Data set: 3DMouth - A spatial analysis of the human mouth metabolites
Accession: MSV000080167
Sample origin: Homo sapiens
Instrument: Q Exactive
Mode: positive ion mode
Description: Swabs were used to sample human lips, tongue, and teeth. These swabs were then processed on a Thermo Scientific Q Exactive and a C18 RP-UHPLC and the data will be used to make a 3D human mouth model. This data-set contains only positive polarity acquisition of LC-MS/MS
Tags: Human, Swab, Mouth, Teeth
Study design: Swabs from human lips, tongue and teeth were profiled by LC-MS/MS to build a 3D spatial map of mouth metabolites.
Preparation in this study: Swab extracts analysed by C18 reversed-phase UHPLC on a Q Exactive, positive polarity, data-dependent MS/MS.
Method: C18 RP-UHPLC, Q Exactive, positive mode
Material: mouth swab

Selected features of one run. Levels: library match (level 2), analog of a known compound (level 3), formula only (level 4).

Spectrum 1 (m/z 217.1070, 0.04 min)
83.0497 | 15.7 "C5H7O+ (C5H10O4 lost)"
101.0600 | 13.4 "C5H9O2+ (C5H8O3 lost)"
111.0443 | 53.1 "C6H7O2+ (C4H10O3 lost)"
129.0547 | 22.4 "C6H9O3+ (C4H8O2 lost)"
155.0702 | 100.0
156.0736 | 9.6
173.0808 | 71.7 "C8H13O4+ (C2H4O lost)"
174.0842 | 8.5
199.0964 | 9.6 "C10H15O4+ (H2O lost)"
217.1069 | 64.5 "C10H17O5+ precursor"
Ion formula C10H17O5+; adduct and structure open. Possibly formed in the source.

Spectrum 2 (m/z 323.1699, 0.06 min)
111.0444 | 29.1 "C6H7O2+"
129.0547 | 10.5 "C6H9O3+ (C8H18O5 lost)"
155.0702 | 48.3
156.0739 | 5.9
173.0809 | 65.0 "C8H13O4+ (C6H14O4 lost)"
174.0844 | 6.7
199.0965 | 8.2
217.1070 | 100.0 "C10H17O5+ (C4H10O3 lost)"
218.1102 | 15.2
261.1330 | 7.2 "C12H21O6+ (C2H6O2 lost)"
Ion formula C14H27O8+; adduct and structure open. Likely class: Fatty Acyls.

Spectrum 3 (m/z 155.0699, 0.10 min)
83.0498 | 29.8 "C5H7O+ (C3H4O2 lost)"
101.0611 | 11.7 "C5H9O2+ (C3H2O lost)"
110.0722 | 5.9
111.0443 | 26.8 "C6H7O2+ (C2H4O lost)"
111.0762 | 13.5
112.0761 | 19.0
113.0612 | 15.0 "C6H9O2+ (C2H2O lost)"
127.0768 | 17.9 "C7H11O2+ (CO lost)"
129.0562 | 13.0 "C6H9O3+ (C2H2 lost)"
155.0702 | 100.0
Ion formula C8H11O3+; adduct and structure open. Possibly formed in the source.

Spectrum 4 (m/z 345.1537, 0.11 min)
101.0614 | 4.9 "C5H9O2+"
111.0456 | 27.8 "C6H7O2+"
127.0769 | 5.5 "C7H11O2+"
129.0560 | 7.6 "C6H9O3+"
155.0724 | 100.0
156.0747 | 5.6
173.0833 | 69.3
217.1105 | 27.3
270.1729 | 5.2
345.1544 | 38.3 "C16H25O8+ precursor"
Ion formula C16H25O8+; adduct and structure open.

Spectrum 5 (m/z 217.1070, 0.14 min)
83.0497 | 15.6 "C5H7O+ (C5H10O4 lost)"
89.0601 | 8.7 "C4H9O2+ (C6H8O3 lost)"
101.0601 | 14.2 "C5H9O2+ (C5H8O3 lost)"
111.0443 | 58.3 "C6H7O2+ (C4H10O3 lost)"
129.0547 | 23.8 "C6H9O3+ (C4H8O2 lost)"
155.0702 | 100.0
156.0736 | 11.2
173.0808 | 79.9 "C8H13O4+ (C2H4O lost)"
174.0840 | 8.6
217.1069 | 68.7 "C10H17O5+ precursor"
Ion formula C10H17O5+; adduct and structure open. Possibly formed in the source.

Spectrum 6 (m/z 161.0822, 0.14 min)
79.0297 | 11.1 "C4H3N2+ (C4H6N2 lost)"
93.0452 | 56.4 "C5H5N2+ (C3H4N2 lost)"
95.0608 | 17.9 "C5H7N2+ (C3H2N2 lost)"
96.0449 | 23.7
111.0556 | 11.0
119.0606 | 21.5 "C7H7N2+ (CH2N2 lost)"
120.0559 | 92.2 "C6H6N3+ (C2H3N lost)"
121.0644 | 24.2
134.0712 | 17.1 "C7H8N3+ (HCN lost)"
161.0822 | 100.0 "C8H9N4+ precursor"
Ion formula C8H9N4+; adduct and structure open.

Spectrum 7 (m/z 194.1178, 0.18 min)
89.0602 | 11.0
135.0441 | 50.4 "C8H7O2+ (C3H9N lost)"
136.0492 | 4.9
141.9704 | 4.1
142.9784 | 4.1
149.9614 | 5.4
170.9729 | 8.0
172.9778 | 4.0
188.9277 | 7.1
194.1176 | 100.0 "C11H16NO2+ precursor"
Ion formula C11H16NO2+; adduct and structure open.

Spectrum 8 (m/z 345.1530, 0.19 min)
84.9611 | 5.1
111.0452 | 5.5 "C6H7O2+"
128.1327 | 3.6
133.0870 | 3.7 "C6H13O3+"
155.0704 | 29.6
173.0835 | 15.6
217.1084 | 10.4 "C10H17O5+ (C4H9NaO3 lost)"
308.8519 | 3.8
322.8675 | 7.8
345.1523 | 100.0 "C14H26NaO8+ precursor"
Ion formula C14H26NaO8+; adduct and structure open. Likely class: Fatty Acyls. Another ion of the same compound would help confirm this.

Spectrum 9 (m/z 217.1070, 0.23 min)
83.0497 | 16.9 "C5H7O+ (C5H10O4 lost)"
89.0603 | 9.6 "C4H9O2+ (C6H8O3 lost)"
101.0601 | 13.5 "C5H9O2+ (C5H8O3 lost)"
111.0443 | 55.8 "C6H7O2+ (C4H10O3 lost)"
129.0547 | 18.5 "C6H9O3+ (C4H8O2 lost)"
155.0702 | 100.0
156.0737 | 11.6
173.0809 | 72.4 "C8H13O4+ (C2H4O lost)"
194.9435 | 18.7
217.1068 | 67.9 "C10H17O5+ precursor"
Ion formula C10H17O5+; adduct and structure open.

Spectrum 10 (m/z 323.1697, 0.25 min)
101.0611 | 6.6 "C5H9O2+"
111.0443 | 27.8 "C6H7O2+"
129.0562 | 10.0 "C6H9O3+ (C8H18O5 lost)"
155.0702 | 44.6
156.0759 | 5.5
173.0807 | 58.2 "C8H13O4+ (C6H14O4 lost)"
199.0968 | 7.5
217.1069 | 100.0 "C10H17O5+ (C4H10O3 lost)"
218.1104 | 12.1
261.1376 | 7.1
Ion formula C14H27O8+; adduct and structure open. Likely class: Fatty Acyls.

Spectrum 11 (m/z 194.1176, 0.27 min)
89.0602 | 9.0
107.0495 | 4.0 "C7H7O+ (C4H9NO lost)"
109.9591 | 3.3
135.0441 | 57.0 "C8H7O2+ (C3H9N lost)"
136.0493 | 5.3
141.9721 | 3.1
142.9802 | 3.5
149.9637 | 2.7
170.9729 | 5.1
194.1176 | 100.0 "C11H16NO2+ precursor"
Ion formula C11H16NO2+; adduct and structure open.

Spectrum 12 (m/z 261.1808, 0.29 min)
100.0761 | 4.5 "C5H10NO+ (C7H15NO3 lost)"
112.0760 | 6.4 "C6H10NO+ (C6H15NO3 lost)"
114.0916 | 100.0 "C6H12NO+ (C6H13NO3 lost)"
115.0949 | 7.7
155.0702 | 7.5
158.1175 | 42.0 "C8H16NO2+ (C4H9NO2 lost)"
159.1209 | 4.1
174.1123 | 2.2
261.1807 | 77.8 "C12H25N2O4+ precursor"
Likely formula C12H24N2O4 ([M+H]+, ion C12H25N2O4+).
Candidates for C12H24N2O4 [M+H]+, with the chance of each: [O-][N+]1(CCOCCN2CCOCC2)CCOCC1 (in silico) (12%); not listed (88%)

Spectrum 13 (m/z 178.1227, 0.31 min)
91.0547 | 14.8 "C7H7+ (C4H9NO lost)"
92.0579 | 1.1
118.0864 | 1.6
119.0494 | 49.1 "C8H7O+ (C3H9N lost)"
120.0527 | 5.1
121.0646 | 1.4
155.9747 | 1.4
157.0178 | 3.6
174.9852 | 1.1
178.1226 | 100.0 "C11H16NO+ precursor"
Ion formula C11H16NO+; adduct and structure open.

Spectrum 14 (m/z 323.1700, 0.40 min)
89.0612 | 5.7 "C4H9O2+"
111.0444 | 27.8 "C6H7O2+"
129.0548 | 8.9 "C6H9O3+ (C8H18O5 lost)"
155.0703 | 55.6
156.0760 | 5.5
173.0809 | 63.8 "C8H13O4+ (C6H14O4 lost)"
199.0965 | 11.4
217.1069 | 100.0 "C10H17O5+ (C4H10O3 lost)"
218.1106 | 14.6
261.1349 | 8.2 "C12H21O6+ (C2H6O2 lost)"
Ion formula C14H27O8+; adduct and structure open. Likely class: Fatty Acyls.

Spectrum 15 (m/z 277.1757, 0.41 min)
100.0761 | 39.2 "C5H10NO+ (C7H15NO4 lost)"
102.0915 | 2.5 "C5H12NO+ (C7H13NO4 lost)"
112.0760 | 12.6 "C6H10NO+ (C6H15NO4 lost)"
114.0916 | 4.5 "C6H12NO+ (C6H13NO4 lost)"
130.0863 | 38.3 "C6H12NO2+ (C6H13NO3 lost)"
131.0897 | 2.7
149.0234 | 2.8 "C8H5O3+ (C4H20N2O2 lost)"
174.1125 | 57.5 "C8H16NO3+ (C4H9NO2 lost)"
175.1159 | 7.1
277.1756 | 100.0 "C12H25N2O5+ precursor"
Likely formula C12H24N2O5 ([M+H]+, ion C12H25N2O5+). Likely class: Oxazinanes.
Candidates for C12H24N2O5 [M+H]+, with the chance of each: [O-][N+]1(CCOCC[N+]2([O-])CCOCC2)CCOCC1 (in silico) (15%); 4-[2-(2-morpholin-4-yloxyethoxy)ethoxy]morpholine, C(CON1CCOCC1)OCCON1CCOCC1 (4%); not listed (81%)

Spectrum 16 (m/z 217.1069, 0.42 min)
83.0497 | 16.5 "C5H7O+ (C5H10O4 lost)"
101.0601 | 11.5 "C5H9O2+ (C5H8O3 lost)"
111.0444 | 51.4 "C6H7O2+ (C4H10O3 lost)"
114.0917 | 11.6
129.0548 | 19.3 "C6H9O3+ (C4H8O2 lost)"
155.0702 | 100.0
156.0736 | 10.0
173.0809 | 69.0 "C8H13O4+ (C2H4O lost)"
199.0966 | 8.3 "C10H15O4+ (H2O lost)"
217.1066 | 70.3 "C10H17O5+ precursor"
Ion formula C10H17O5+; adduct and structure open.

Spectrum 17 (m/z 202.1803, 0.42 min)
84.9610 | 1.1
85.0662 | 2.3 "C5H9O+ (C6H15NO lost)"
102.0918 | 45.1 "C5H12NO+ (C6H12O lost)"
103.0962 | 2.7
111.0453 | 1.1
114.0916 | 4.5
123.1184 | 2.9 "C9H15+ (C2H9NO2 lost)"
146.1193 | 2.5 "C7H16NO2+ (C4H8 lost)"
191.9706 | 1.0
202.1801 | 100.0 "C11H24NO2+ precursor"
Putatively 4-Hydroxy-1-(2-hydroxyethyl)-2,2,6,6-tetramethylpiperidine (C11H23NO2, [M+H]+): CC1(C)CC(O)CC(C)(C)N1CCO

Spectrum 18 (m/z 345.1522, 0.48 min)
114.0927 | 1.9
155.0703 | 12.4
173.0831 | 6.4 "C8H13O4+ (C6H13NaO4 lost)"
345.1523 | 100.0 "C14H26NaO8+ precursor"
Ion formula C14H26NaO8+; adduct and structure open. Another ion of the same compound would help confirm this.

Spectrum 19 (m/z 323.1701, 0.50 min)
111.0444 | 31.0 "C6H7O2+"
129.0548 | 8.9 "C6H9O3+ (C8H18O5 lost)"
155.0703 | 51.0
156.0756 | 5.9
173.0809 | 62.5 "C8H13O4+ (C6H14O4 lost)"
174.0867 | 7.1
199.0993 | 8.8
217.1069 | 100.0 "C10H17O5+ (C4H10O3 lost)"
218.1102 | 15.0
261.1371 | 6.7
Ion formula C14H27O8+; adduct and structure open. Likely class: Fatty Acyls.

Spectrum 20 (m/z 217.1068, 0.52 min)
83.0498 | 15.5 "C5H7O+ (C5H10O4 lost)"
89.0602 | 9.0 "C4H9O2+ (C6H8O3 lost)"
101.0601 | 12.1 "C5H9O2+ (C5H8O3 lost)"
111.0443 | 53.7 "C6H7O2+ (C4H10O3 lost)"
129.0547 | 21.3 "C6H9O3+ (C4H8O2 lost)"
155.0702 | 100.0
156.0736 | 12.1
173.0809 | 70.8 "C8H13O4+ (C2H4O lost)"
199.0961 | 9.1 "C10H15O4+ (H2O lost)"
217.1064 | 87.4 "C10H17O5+ precursor"
Ion formula C10H17O5+; adduct and structure open.

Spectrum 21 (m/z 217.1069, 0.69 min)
83.0498 | 13.3 "C5H7O+ (C5H10O4 lost)"
89.0602 | 8.2 "C4H9O2+ (C6H8O3 lost)"
101.0602 | 13.4 "C5H9O2+ (C5H8O3 lost)"
111.0444 | 48.3 "C6H7O2+ (C4H10O3 lost)"
129.0548 | 20.3 "C6H9O3+ (C4H8O2 lost)"
155.0703 | 100.0
156.0737 | 10.7
173.0809 | 68.7 "C8H13O4+ (C2H4O lost)"
194.9435 | 14.8
217.1066 | 77.7 "C10H17O5+ precursor"
Ion formula C10H17O5+; adduct and structure open.

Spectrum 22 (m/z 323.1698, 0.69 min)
83.0505 | 5.0 "C5H7O+"
111.0443 | 25.7 "C6H7O2+"
129.0547 | 7.9 "C6H9O3+ (C8H18O5 lost)"
155.0703 | 43.4
173.0810 | 59.1 "C8H13O4+ (C6H14O4 lost)"
174.0866 | 5.4
199.0997 | 6.7
217.1070 | 100.0 "C10H17O5+ (C4H10O3 lost)"
218.1105 | 13.4
261.1374 | 7.2
Ion formula C14H27O8+; adduct and structure open. Likely class: Fatty Acyls.

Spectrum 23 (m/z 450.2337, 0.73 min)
83.0498 | 7.2 "C5H7O+"
111.0444 | 14.7 "C6H7O2+"
129.0564 | 5.5 "C6H9O3+"
155.0703 | 100.0
156.0737 | 7.5
173.0833 | 24.0
217.1072 | 15.9 "C10H17O5+"
389.1807 | 11.3 "C18H29O9+ (C2H7NO lost)"
433.2068 | 84.1 "C20H33O10+ (NH3 lost)"
434.2099 | 24.2
Ion formula C20H36NO10+; adduct and structure open. Likely class: Carboxylic acids and derivatives.

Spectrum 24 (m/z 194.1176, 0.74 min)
89.0602 | 9.5
107.0506 | 3.9 "C7H7O+ (C4H9NO lost)"
133.0876 | 3.2
135.0441 | 57.6 "C8H7O2+ (C3H9N lost)"
136.0474 | 6.9
142.9805 | 4.6
144.9974 | 6.4
170.9732 | 6.7
172.9949 | 8.7
194.1176 | 100.0 "C11H16NO2+ precursor"
Ion formula C11H16NO2+; adduct and structure open.

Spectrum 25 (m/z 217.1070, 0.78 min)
83.0498 | 14.9 "C5H7O+ (C5H10O4 lost)"
101.0601 | 12.0 "C5H9O2+ (C5H8O3 lost)"
111.0444 | 51.9 "C6H7O2+ (C4H10O3 lost)"
129.0547 | 18.5 "C6H9O3+ (C4H8O2 lost)"
155.0703 | 100.0
156.0736 | 9.7
173.0809 | 69.5 "C8H13O4+ (C2H4O lost)"
194.9437 | 16.7
199.0967 | 8.2 "C10H15O4+ (H2O lost)"
217.1067 | 71.4 "C10H17O5+ precursor"
Ion formula C10H17O5+; adduct and structure open.

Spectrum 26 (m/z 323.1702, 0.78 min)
101.0611 | 4.8 "C5H9O2+"
111.0443 | 23.4 "C6H7O2+"
129.0547 | 8.3 "C6H9O3+ (C8H18O5 lost)"
155.0703 | 38.9
173.0808 | 54.1 "C8H13O4+ (C6H14O4 lost)"
174.0871 | 5.1
199.0991 | 7.0
217.1069 | 100.0 "C10H17O5+ (C4H10O3 lost)"
218.1105 | 14.6
261.1369 | 6.6 "C12H21O6+ (C2H6O2 lost)"
Ion formula C14H27O8+; adduct and structure open. Likely class: Fatty Acyls.

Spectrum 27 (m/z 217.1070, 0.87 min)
83.0497 | 14.3 "C5H7O+ (C5H10O4 lost)"
101.0602 | 11.7 "C5H9O2+ (C5H8O3 lost)"
111.0443 | 54.2 "C6H7O2+ (C4H10O3 lost)"
129.0547 | 21.8 "C6H9O3+ (C4H8O2 lost)"
155.0702 | 100.0
156.0737 | 11.3
173.0809 | 70.0 "C8H13O4+ (C2H4O lost)"
194.9434 | 20.7
199.0964 | 10.1 "C10H15O4+ (H2O lost)"
217.1066 | 75.0 "C10H17O5+ precursor"
Ion formula C10H17O5+; adduct and structure open.

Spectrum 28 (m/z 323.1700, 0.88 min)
111.0443 | 26.7 "C6H7O2+"
129.0547 | 8.9 "C6H9O3+ (C8H18O5 lost)"
155.0701 | 51.7
156.0756 | 5.5
173.0808 | 61.1 "C8H13O4+ (C6H14O4 lost)"
174.0870 | 7.4
199.0992 | 7.6
217.1069 | 100.0 "C10H17O5+ (C4H10O3 lost)"
218.1140 | 11.8
261.1374 | 6.9
Ion formula C14H27O8+; adduct and structure open. Likely class: Fatty Acyls.

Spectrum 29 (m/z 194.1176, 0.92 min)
89.0603 | 7.4
107.0507 | 4.1 "C7H7O+ (C4H9NO lost)"
109.9603 | 2.9
135.0441 | 57.3 "C8H7O2+ (C3H9N lost)"
136.0475 | 4.8
141.9721 | 3.0
142.9784 | 4.1
170.9731 | 5.7
172.9948 | 3.7
194.1176 | 100.0 "C11H16NO2+ precursor"
Ion formula C11H16NO2+; adduct and structure open.

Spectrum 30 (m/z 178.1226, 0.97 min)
88.0230 | 2.6
91.0547 | 15.9 "C7H7+ (C4H9NO lost)"
119.0494 | 50.9 "C8H7O+ (C3H9N lost)"
120.0543 | 4.9
121.0660 | 2.6 "C8H9O+ (C3H7N lost)"
132.1037 | 2.0
155.9747 | 6.6
172.9528 | 4.1
174.9849 | 16.8
178.1226 | 100.0 "C11H16NO+ precursor"
Ion formula C11H16NO+; adduct and structure open.

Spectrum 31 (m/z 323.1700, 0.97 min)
111.0444 | 26.8 "C6H7O2+"
129.0562 | 8.9 "C6H9O3+ (C8H18O5 lost)"
155.0704 | 51.5
156.0757 | 5.6
173.0809 | 57.9 "C8H13O4+ (C6H14O4 lost)"
174.0870 | 6.0
199.0965 | 8.9
217.1070 | 100.0 "C10H17O5+ (C4H10O3 lost)"
218.1107 | 16.9
261.1375 | 8.0
Ion formula C14H27O8+; adduct and structure open. Likely class: Fatty Acyls.

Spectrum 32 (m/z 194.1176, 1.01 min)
89.0602 | 6.2
107.0495 | 3.3 "C7H7O+ (C4H9NO lost)"
109.9594 | 3.9
135.0441 | 55.5 "C8H7O2+ (C3H9N lost)"
136.0475 | 4.8
141.9723 | 2.7
142.9801 | 4.0
170.9732 | 6.3
188.9253 | 3.0
194.1176 | 100.0 "C11H16NO2+ precursor"
Ion formula C11H16NO2+; adduct and structure open.

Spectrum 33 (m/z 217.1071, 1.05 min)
83.0497 | 15.3 "C5H7O+ (C5H10O4 lost)"
89.0601 | 8.1 "C4H9O2+ (C6H8O3 lost)"
101.0600 | 13.4 "C5H9O2+ (C5H8O3 lost)"
111.0444 | 52.6 "C6H7O2+ (C4H10O3 lost)"
129.0548 | 17.8 "C6H9O3+ (C4H8O2 lost)"
155.0703 | 100.0
156.0736 | 8.7
173.0809 | 68.9 "C8H13O4+ (C2H4O lost)"
194.9435 | 21.8
217.1067 | 68.9 "C10H17O5+ precursor"
Ion formula C10H17O5+; adduct and structure open.

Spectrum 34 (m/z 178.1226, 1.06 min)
88.0229 | 3.5
91.0547 | 15.5 "C7H7+ (C4H9NO lost)"
119.0494 | 53.3 "C8H7O+ (C3H9N lost)"
120.0543 | 5.1
132.1037 | 1.2
155.9747 | 9.0
172.9534 | 3.6
174.9849 | 15.2
178.1226 | 100.0 "C11H16NO+ precursor"
Ion formula C11H16NO+; adduct and structure open.

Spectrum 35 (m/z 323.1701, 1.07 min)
89.0611 | 8.7 "C4H9O2+"
111.0444 | 28.7 "C6H7O2+"
129.0564 | 9.9 "C6H9O3+ (C8H18O5 lost)"
155.0703 | 59.1
156.0758 | 6.6
173.0809 | 64.3 "C8H13O4+ (C6H14O4 lost)"
199.0996 | 7.0
217.1070 | 100.0 "C10H17O5+ (C4H10O3 lost)"
218.1102 | 14.7
261.1374 | 6.8
Ion formula C14H27O8+; adduct and structure open. Likely class: Fatty Acyls.

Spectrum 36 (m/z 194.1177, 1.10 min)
89.0602 | 5.4
107.0507 | 3.2 "C7H7O+ (C4H9NO lost)"
109.9603 | 2.6
133.0874 | 1.7
135.0441 | 53.8 "C8H7O2+ (C3H9N lost)"
136.0475 | 5.3
141.9723 | 2.5
142.9784 | 3.1
170.9730 | 5.4
194.1176 | 100.0 "C11H16NO2+ precursor"
Ion formula C11H16NO2+; adduct and structure open.

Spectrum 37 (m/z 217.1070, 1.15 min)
83.0497 | 14.5 "C5H7O+ (C5H10O4 lost)"
101.0601 | 12.7 "C5H9O2+ (C5H8O3 lost)"
111.0443 | 52.3 "C6H7O2+ (C4H10O3 lost)"
129.0548 | 19.0 "C6H9O3+ (C4H8O2 lost)"
155.0702 | 100.0
156.0735 | 12.3
173.0808 | 67.3 "C8H13O4+ (C2H4O lost)"
174.0843 | 8.2
194.9435 | 25.7
217.1066 | 72.3 "C10H17O5+ precursor"
Ion formula C10H17O5+; adduct and structure open.

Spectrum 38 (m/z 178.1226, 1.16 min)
88.0230 | 3.7
91.0547 | 17.1 "C7H7+ (C4H9NO lost)"
119.0494 | 56.6 "C8H7O+ (C3H9N lost)"
120.0542 | 5.0
132.1036 | 2.5
132.9599 | 1.2
155.9749 | 7.4
172.9531 | 4.6
174.9850 | 21.8
178.1225 | 100.0 "C11H16NO+ precursor"
Ion formula C11H16NO+; adduct and structure open.
